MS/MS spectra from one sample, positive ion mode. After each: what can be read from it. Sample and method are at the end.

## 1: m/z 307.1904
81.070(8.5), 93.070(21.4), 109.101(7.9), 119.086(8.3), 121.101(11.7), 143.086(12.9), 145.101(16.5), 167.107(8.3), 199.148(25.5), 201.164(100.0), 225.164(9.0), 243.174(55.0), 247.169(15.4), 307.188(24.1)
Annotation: The ion is C18H27O4+. RT = 476 s.
Peak assignments: 81.070 C6H9+; 93.070 C7H9+; 109.101 C8H13+; 119.086 C9H11+; 143.086 C11H11+; 145.101 C11H13+; 167.107 C10H15O2+; 199.148 C15H19+; 201.164 C15H21+; 225.164 C17H21+; 243.174 C17H23O+; 247.169 C16H23O2+; 307.188 C18H27O4+ (precursor)

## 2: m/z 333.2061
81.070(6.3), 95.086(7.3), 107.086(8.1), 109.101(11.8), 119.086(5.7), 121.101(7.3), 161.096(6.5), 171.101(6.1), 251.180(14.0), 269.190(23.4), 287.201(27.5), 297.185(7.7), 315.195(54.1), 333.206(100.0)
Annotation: Ion C20H29O4+, likely [M+H]+ of C20H28O4; structure open. RT = 489 s.
Peak assignments: 81.070 C6H9+; 95.086 C7H11+; 107.086 C8H11+; 109.101 C8H13+; 119.086 C9H11+; 161.096 C11H13O+; 171.101 C9H15O3+; 251.180 C19H23+; 269.190 C19H25O+; 287.201 C19H27O2+; 297.185 C20H25O2+; 315.195 C20H27O3+; 333.206 C20H29O4+ (precursor)

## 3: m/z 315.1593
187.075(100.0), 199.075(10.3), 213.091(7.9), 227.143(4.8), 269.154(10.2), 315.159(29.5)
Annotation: The ion is C19H23O4+. Likely class: Prenol lipids. RT = 501 s.
Peak assignments: 187.075 C12H11O2+; 199.075 C13H11O2+; 213.091 C14H13O2+; 227.143 C16H19O+; 269.154 C18H21O2+; 315.159 C19H23O4+ (precursor)

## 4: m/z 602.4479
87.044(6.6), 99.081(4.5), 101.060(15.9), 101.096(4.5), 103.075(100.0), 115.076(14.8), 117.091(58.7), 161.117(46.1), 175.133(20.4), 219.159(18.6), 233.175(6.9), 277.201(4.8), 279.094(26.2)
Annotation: Ion C29H64NO11+, likely [M+NH4]+ of C29H60O11; structure open. RT = 503 s.
Peak assignments: 87.044 C4H7O2+; 99.081 C6H11O+; 101.060 C5H9O2+; 101.096 C6H13O+; 103.075 C5H11O2+; 115.076 C6H11O2+; 117.091 C6H13O2+; 161.117 C8H17O3+; 175.133 C9H19O3+; 219.159 C11H23O4+; 233.175 C12H25O4+; 277.201 C14H29O5+

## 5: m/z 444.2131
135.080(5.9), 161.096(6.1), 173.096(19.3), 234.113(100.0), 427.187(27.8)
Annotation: The ion is C23H30N3O6+. RT = 488 s.
Peak assignments: 135.080 C9H11O+; 161.096 C11H13O+; 173.096 C12H13O+; 234.113 C13H16NO3+; 427.187 C23H27N2O6+

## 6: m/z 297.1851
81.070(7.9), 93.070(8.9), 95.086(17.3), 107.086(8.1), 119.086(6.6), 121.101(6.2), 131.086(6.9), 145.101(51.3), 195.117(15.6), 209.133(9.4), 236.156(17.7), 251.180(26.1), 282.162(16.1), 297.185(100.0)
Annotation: The ion is C20H25O2+. Likely class: Prenol lipids. RT = 476 s.
Peak assignments: 81.070 C6H9+; 93.070 C7H9+; 95.086 C7H11+; 107.086 C8H11+; 119.086 C9H11+; 131.086 C10H11+; 145.101 C11H13+; 195.117 C15H15+; 209.133 C16H17+; 236.156 C18H20+•; 251.180 C19H23+; 282.162 C19H22O2+•; 297.185 C20H25O2+ (precursor)

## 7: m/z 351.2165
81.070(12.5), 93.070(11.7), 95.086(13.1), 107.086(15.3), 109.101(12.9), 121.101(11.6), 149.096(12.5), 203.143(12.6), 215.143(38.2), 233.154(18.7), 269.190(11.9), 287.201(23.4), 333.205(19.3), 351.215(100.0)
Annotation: The ion is C20H31O5+. RT = 484 s.
Peak assignments: 81.070 C6H9+; 93.070 C7H9+; 95.086 C7H11+; 107.086 C8H11+; 109.101 C8H13+; 149.096 C10H13O+; 203.143 C14H19O+; 215.143 C15H19O+; 233.154 C15H21O2+; 269.190 C19H25O+; 287.201 C19H27O2+; 333.205 C20H29O4+; 351.215 C20H31O5+ (precursor)

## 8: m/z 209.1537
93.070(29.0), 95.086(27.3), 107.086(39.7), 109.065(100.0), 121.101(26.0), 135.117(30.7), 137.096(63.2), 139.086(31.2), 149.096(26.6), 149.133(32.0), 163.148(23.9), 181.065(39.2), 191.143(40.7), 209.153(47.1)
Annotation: The ion is C13H21O2+. RT = 500 s.
Peak assignments: 93.070 C7H9+; 95.086 C7H11+; 107.086 C8H11+; 109.065 C7H9O+; 135.117 C10H15+; 137.096 C9H13O+; 149.096 C10H13O+; 149.133 C11H17+; 163.148 C12H19+; 191.143 C13H19O+; 209.153 C13H21O2+ (precursor)

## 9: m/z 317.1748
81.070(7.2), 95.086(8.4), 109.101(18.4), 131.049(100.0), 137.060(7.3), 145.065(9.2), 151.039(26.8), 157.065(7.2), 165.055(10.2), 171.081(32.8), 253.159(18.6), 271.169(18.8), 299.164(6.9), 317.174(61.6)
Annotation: Ion C19H25O4+, likely [M+H]+ of C19H24O4; structure open. RT = 499 s.
Peak assignments: 81.070 C6H9+; 95.086 C7H11+; 109.101 C8H13+; 131.049 C9H7O+; 137.060 C8H9O2+; 145.065 C10H9O+; 151.039 C8H7O3+; 157.065 C11H9O+; 165.055 C9H9O3+; 171.081 C12H11O+; 253.159 C18H21O+; 271.169 C18H23O2+; 299.164 C19H23O3+; 317.174 C19H25O4+ (precursor)

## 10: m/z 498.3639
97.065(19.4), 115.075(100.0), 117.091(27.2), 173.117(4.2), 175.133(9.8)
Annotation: Ion C24H52NO9+, likely [M+NH4]+ of C24H48O9; structure open. RT = 482 s.
Peak assignments: 97.065 C6H9O+; 115.075 C6H11O2+; 117.091 C6H13O2+; 173.117 C9H17O3+; 175.133 C9H19O3+

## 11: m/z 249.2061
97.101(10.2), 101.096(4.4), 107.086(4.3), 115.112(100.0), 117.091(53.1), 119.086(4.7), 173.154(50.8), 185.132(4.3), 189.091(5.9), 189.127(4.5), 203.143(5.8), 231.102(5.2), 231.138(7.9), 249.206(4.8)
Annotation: Ion C13H29O4+, likely [M+H]+ of C13H28O4; structure open. Likely class: Organooxygen compounds. RT = 481 s.
Peak assignments: 97.101 C7H13+; 101.096 C6H13O+; 107.086 C8H11+; 115.112 C7H15O+; 117.091 C6H13O2+; 119.086 C9H11+; 173.154 C10H21O2+; 249.206 C13H29O4+ (precursor)

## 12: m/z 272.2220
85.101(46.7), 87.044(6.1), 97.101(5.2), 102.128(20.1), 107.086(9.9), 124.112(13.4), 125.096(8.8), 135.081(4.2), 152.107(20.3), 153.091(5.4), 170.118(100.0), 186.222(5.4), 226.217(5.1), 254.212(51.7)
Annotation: Ion C15H30NO3+, likely [M+H]+ of C15H29NO3; structure open. RT = 481 s.
Ranked candidates for C15H29NO3 [M+H]+: 0.21 9-(hexylamino)-9-oxononanoic acid, CCCCCCNC(=O)CCCCCCCC(=O)O; 0.79 something else
Peak assignments: 85.101 C6H13+; 87.044 C4H7O2+; 97.101 C7H13+; 102.128 C6H16N+; 107.086 C8H11+; 124.112 C8H14N+; 125.096 C8H13O+; 135.081 C9H11O+; 170.118 C9H16NO2+; 186.222 C12H28N+; 226.217 C14H28NO+; 254.212 C15H28NO2+

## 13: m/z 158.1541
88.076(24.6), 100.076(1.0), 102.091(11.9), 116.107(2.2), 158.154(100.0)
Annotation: Ion C9H20NO+, likely [M+H]+ of C9H19NO; structure open. RT = 482 s.
Ranked candidates for C9H19NO [M+H]+: 0.30 Nonanamide, CCCCCCCCC(N)=O; 0.70 something else
Peak assignments: 88.076 C4H10NO+; 100.076 C5H10NO+; 102.091 C5H12NO+; 116.107 C6H14NO+; 158.154 C9H20NO+ (precursor)

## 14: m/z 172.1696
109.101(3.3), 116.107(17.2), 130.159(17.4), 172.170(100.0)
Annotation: Ion C10H22NO+, likely [M+H]+ of C10H21NO; structure open. Likely class: Carboxylic acids and derivatives. RT = 502 s.
Ranked candidates for C10H21NO [M+H]+: 0.17 N,N-Dibutylacetamide, CCCCN(CCCC)C(C)=O; 0.83 something else
Peak assignments: 109.101 C8H13+; 116.107 C6H14NO+; 130.159 C8H20N+; 172.170 C10H22NO+ (precursor)

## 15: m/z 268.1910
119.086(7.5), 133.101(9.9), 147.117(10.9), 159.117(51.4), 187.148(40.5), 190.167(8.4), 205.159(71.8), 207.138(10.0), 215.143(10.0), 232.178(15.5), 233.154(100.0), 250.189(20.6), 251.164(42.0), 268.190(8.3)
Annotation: Ion C15H26NO3+, likely [M+NH4]+ of C15H22O3; structure open. Likely class: Prenol lipids. RT = 485 s.
Peak assignments: 119.086 C9H11+; 133.101 C10H13+; 147.117 C11H15+; 159.117 C12H15+; 187.148 C14H19+; 205.159 C14H21O+; 207.138 C13H19O2+; 215.143 C15H19O+; 233.154 C15H21O2+; 251.164 C15H23O3+; 268.190 C15H26NO3+ (precursor)

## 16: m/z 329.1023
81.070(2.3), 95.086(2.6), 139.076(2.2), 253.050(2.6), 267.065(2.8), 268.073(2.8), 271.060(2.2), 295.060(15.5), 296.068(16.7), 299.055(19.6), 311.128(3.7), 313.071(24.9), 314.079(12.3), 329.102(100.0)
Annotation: Ion C18H17O6+, likely [M+H]+ of C18H16O6; structure open. RT = 496 s.
Peak assignments: 81.070 C6H9+; 95.086 C7H11+; 139.076 C8H11O2+; 253.050 C15H9O4+; 267.065 C16H11O4+; 268.073 C16H12O4+•; 271.060 C15H11O5+; 295.060 C17H11O5+; 296.068 C17H12O5+•; 299.055 C16H11O6+; 313.071 C17H13O6+; 314.079 C17H14O6+•; 329.102 C18H17O6+ (precursor)

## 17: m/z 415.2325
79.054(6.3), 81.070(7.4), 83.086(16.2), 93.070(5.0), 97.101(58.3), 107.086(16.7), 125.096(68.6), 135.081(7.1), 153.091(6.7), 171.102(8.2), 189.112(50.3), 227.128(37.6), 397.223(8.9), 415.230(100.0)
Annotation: Unknown. RT = 479 s

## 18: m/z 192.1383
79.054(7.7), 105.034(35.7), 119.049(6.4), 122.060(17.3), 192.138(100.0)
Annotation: Ion C12H18NO+, likely [M+H]+ of C12H17NO; structure open. RT = 499 s.
Ranked candidates for C12H17NO [M+H]+: 0.15 N-pentylbenzamide, CCCCCNC(=O)c1ccccc1; 0.85 something else
Peak assignments: 79.054 C6H7+; 105.034 C7H5O+; 119.049 C8H7O+; 122.060 C7H8NO+; 192.138 C12H18NO+ (precursor)

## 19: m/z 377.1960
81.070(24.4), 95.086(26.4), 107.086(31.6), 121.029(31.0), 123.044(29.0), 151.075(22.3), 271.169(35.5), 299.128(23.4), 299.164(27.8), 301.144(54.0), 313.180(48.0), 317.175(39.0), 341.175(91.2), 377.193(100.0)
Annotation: Unassigned. RT = 477 s

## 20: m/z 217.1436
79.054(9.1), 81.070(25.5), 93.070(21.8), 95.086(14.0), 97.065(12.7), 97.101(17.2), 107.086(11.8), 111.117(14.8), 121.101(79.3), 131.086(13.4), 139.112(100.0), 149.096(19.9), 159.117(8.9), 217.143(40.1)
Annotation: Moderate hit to 10-Methoxy-10-oxodecanoic acid, COC(=O)CCCCCCCCC(=O)O; C11H20O4 as [M+H]+. The formula is firmer than the structure. Lipid shorthand: FA 10:1;O2 methyl ester. (Hydroxy acids and derivatives). RT = 482 s.
Peak assignments: 79.054 C6H7+; 81.070 C6H9+; 93.070 C7H9+; 95.086 C7H11+; 97.065 C6H9O+; 97.101 C7H13+; 107.086 C8H11+; 111.117 C8H15+; 131.086 C10H11+; 139.112 C9H15O+; 149.096 C10H13O+; 217.143 C11H21O4+ (precursor)

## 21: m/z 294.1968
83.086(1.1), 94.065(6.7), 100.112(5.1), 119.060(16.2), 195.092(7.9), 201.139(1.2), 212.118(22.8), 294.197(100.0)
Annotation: Ion C19H24N3+, likely [M+H]+ of C19H23N3; structure open. Likely class: Benzene and substituted derivatives. RT = 470 s.
Ranked candidates for C19H23N3 [M+H]+: 0.30 2-cyclohexyl-1,3-diphenylguanidine, c1ccc(NC(=NC2CCCCC2)Nc2ccccc2)cc1; 0.70 something else
Peak assignments: 83.086 C6H11+; 94.065 C6H8N+; 100.112 C6H14N+; 119.060 C7H7N2+; 195.092 C13H11N2+; 201.139 C13H17N2+; 212.118 C13H14N3+; 294.197 C19H24N3+ (precursor)

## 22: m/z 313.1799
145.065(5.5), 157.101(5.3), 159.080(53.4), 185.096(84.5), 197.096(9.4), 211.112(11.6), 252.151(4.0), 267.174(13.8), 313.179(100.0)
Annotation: The ion is C20H25O3+. Likely class: Prenol lipids. RT = 483 s.
Peak assignments: 145.065 C10H9O+; 157.101 C12H13+; 159.080 C11H11O+; 185.096 C13H13O+; 197.096 C14H13O+; 211.112 C15H15O+; 267.174 C19H23O+; 313.179 C20H25O3+ (precursor)

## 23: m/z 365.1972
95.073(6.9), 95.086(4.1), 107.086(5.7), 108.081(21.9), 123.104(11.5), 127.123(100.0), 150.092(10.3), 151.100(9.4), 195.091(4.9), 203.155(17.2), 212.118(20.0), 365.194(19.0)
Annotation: Best formula C21H24N4O2 as [M+H]+; not identified further. RT = 504 s.
Peak assignments: 95.086 C7H11+; 107.086 C8H11+; 108.081 C7H10N+; 127.123 C7H15N2+; 150.092 C9H12NO+; 203.155 C13H19N2+; 212.118 C13H14N3+; 365.194 C21H25N4O2+ (precursor)

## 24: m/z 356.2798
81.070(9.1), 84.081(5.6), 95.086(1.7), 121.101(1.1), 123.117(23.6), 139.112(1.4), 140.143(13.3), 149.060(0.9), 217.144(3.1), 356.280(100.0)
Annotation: The ion is C20H38NO4+. Likely class: Fatty Acyls. RT = 469 s.
Peak assignments: 81.070 C6H9+; 84.081 C5H10N+; 95.086 C7H11+; 123.117 C9H15+; 139.112 C9H15O+; 140.143 C9H18N+; 149.060 C9H9O2+; 217.144 C11H21O4+; 356.280 C20H38NO4+ (precursor)

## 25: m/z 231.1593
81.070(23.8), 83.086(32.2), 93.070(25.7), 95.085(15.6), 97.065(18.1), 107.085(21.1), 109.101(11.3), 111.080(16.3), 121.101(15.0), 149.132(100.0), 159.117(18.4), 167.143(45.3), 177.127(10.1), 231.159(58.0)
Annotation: [M+H]+ of Dodecanedioic acid (C12H22O4); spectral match. O=C(O)CCCCCCCCCCC(=O)O Chain isomers are possible. RT = 471 s.
Peak assignments: 81.070 C6H9+; 83.086 C6H11+; 93.070 C7H9+; 95.085 C7H11+; 97.065 C6H9O+; 107.085 C8H11+; 109.101 C8H13+; 111.080 C7H11O+; 149.132 C11H17+; 159.117 C12H15+; 167.143 C11H19O+; 177.127 C12H17O+; 231.159 C12H23O4+ (precursor)

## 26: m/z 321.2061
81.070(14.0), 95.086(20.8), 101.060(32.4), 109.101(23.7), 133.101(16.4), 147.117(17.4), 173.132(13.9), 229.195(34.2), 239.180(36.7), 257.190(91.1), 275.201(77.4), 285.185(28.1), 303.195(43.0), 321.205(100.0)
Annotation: Ion C19H29O4+, likely [M+H]+ of C19H28O4; structure open. RT = 477 s.
Peak assignments: 81.070 C6H9+; 95.086 C7H11+; 101.060 C5H9O2+; 109.101 C8H13+; 133.101 C10H13+; 147.117 C11H15+; 173.132 C13H17+; 229.195 C17H25+; 239.180 C18H23+; 257.190 C18H25O+; 275.201 C18H27O2+; 285.185 C19H25O2+; 303.195 C19H27O3+; 321.205 C19H29O4+ (precursor)

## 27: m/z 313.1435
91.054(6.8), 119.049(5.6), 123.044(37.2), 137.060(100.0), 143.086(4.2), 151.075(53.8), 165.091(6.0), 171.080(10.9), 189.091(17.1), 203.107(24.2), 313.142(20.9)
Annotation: The ion is C19H21O4+. RT = 478 s.
Peak assignments: 91.054 C7H7+; 119.049 C8H7O+; 123.044 C7H7O2+; 137.060 C8H9O2+; 143.086 C11H11+; 151.075 C9H11O2+; 165.091 C10H13O2+; 171.080 C12H11O+; 189.091 C12H13O2+; 203.107 C13H15O2+; 313.142 C19H21O4+ (precursor)

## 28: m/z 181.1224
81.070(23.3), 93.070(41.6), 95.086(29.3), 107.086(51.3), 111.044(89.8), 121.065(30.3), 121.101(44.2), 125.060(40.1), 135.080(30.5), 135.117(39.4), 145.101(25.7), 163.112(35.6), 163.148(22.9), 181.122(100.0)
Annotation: The ion is C11H17O2+. RT = 486 s.
Peak assignments: 81.070 C6H9+; 93.070 C7H9+; 95.086 C7H11+; 107.086 C8H11+; 111.044 C6H7O2+; 121.065 C8H9O+; 125.060 C7H9O2+; 135.080 C9H11O+; 135.117 C10H15+; 145.101 C11H13+; 163.112 C11H15O+; 181.122 C11H17O2+ (precursor)

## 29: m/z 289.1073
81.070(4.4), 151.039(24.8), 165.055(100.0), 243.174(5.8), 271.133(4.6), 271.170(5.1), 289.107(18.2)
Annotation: The ion is C16H17O5+. RT = 494 s.
Peak assignments: 81.070 C6H9+; 151.039 C8H7O3+; 165.055 C9H9O3+; 289.107 C16H17O5+ (precursor)

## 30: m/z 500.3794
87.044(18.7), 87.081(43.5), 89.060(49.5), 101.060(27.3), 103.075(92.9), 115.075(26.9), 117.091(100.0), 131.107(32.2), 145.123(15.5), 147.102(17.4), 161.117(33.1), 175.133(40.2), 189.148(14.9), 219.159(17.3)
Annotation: Ion C24H54NO9+, likely [M+NH4]+ of C24H50O9; structure open. RT = 490 s.
Peak assignments: 87.044 C4H7O2+; 87.081 C5H11O+; 89.060 C4H9O2+; 101.060 C5H9O2+; 103.075 C5H11O2+; 115.075 C6H11O2+; 117.091 C6H13O2+; 131.107 C7H15O2+; 145.123 C8H17O2+; 147.102 C7H15O3+; 161.117 C8H17O3+; 175.133 C9H19O3+; 189.148 C10H21O3+; 219.159 C11H23O4+

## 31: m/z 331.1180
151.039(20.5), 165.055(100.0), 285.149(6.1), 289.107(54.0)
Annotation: Ion C18H19O6+, likely [M+H]+ of C18H18O6; structure open. RT = 494 s.
Peak assignments: 151.039 C8H7O3+; 165.055 C9H9O3+; 289.107 C16H17O5+

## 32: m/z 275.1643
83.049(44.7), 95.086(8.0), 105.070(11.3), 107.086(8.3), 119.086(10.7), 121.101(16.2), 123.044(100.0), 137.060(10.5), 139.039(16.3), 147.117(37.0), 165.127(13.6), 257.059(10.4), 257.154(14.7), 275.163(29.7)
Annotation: The ion is C17H23O3+. Possibly formed in the source. RT = 479 s.
Peak assignments: 83.049 C5H7O+; 95.086 C7H11+; 105.070 C8H9+; 107.086 C8H11+; 119.086 C9H11+; 123.044 C7H7O2+; 137.060 C8H9O2+; 139.039 C7H7O3+; 147.117 C11H15+; 165.127 C11H17O+; 257.154 C17H21O2+; 275.163 C17H23O3+ (precursor)

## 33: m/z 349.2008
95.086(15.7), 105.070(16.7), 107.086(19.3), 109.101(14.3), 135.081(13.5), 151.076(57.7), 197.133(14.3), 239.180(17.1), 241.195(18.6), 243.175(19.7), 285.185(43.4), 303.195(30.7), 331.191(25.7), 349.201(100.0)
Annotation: The ion is C20H29O5+. RT = 491 s.
Peak assignments: 95.086 C7H11+; 105.070 C8H9+; 107.086 C8H11+; 109.101 C8H13+; 135.081 C9H11O+; 151.076 C9H11O2+; 197.133 C15H17+; 239.180 C18H23+; 241.195 C18H25+; 243.175 C17H23O+; 285.185 C19H25O2+; 303.195 C19H27O3+; 331.191 C20H27O4+; 349.201 C20H29O5+ (precursor)

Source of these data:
Source given for the study: environmental samples
MS platform: Q Exactive
Material: aerosol filter extract
Project: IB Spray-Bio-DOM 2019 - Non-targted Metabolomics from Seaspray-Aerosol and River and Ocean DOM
